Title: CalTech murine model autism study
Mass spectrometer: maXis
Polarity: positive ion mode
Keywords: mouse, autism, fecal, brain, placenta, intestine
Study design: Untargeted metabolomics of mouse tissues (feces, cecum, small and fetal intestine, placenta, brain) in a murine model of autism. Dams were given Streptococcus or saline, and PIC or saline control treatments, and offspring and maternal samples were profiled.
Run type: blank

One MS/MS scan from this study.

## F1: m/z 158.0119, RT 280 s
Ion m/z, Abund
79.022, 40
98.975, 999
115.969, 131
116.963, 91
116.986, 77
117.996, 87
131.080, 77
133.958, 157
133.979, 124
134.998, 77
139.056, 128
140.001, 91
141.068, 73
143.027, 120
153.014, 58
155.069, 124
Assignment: Composition C2H8NO5S+; not identified further. This ion alone may not settle the call.
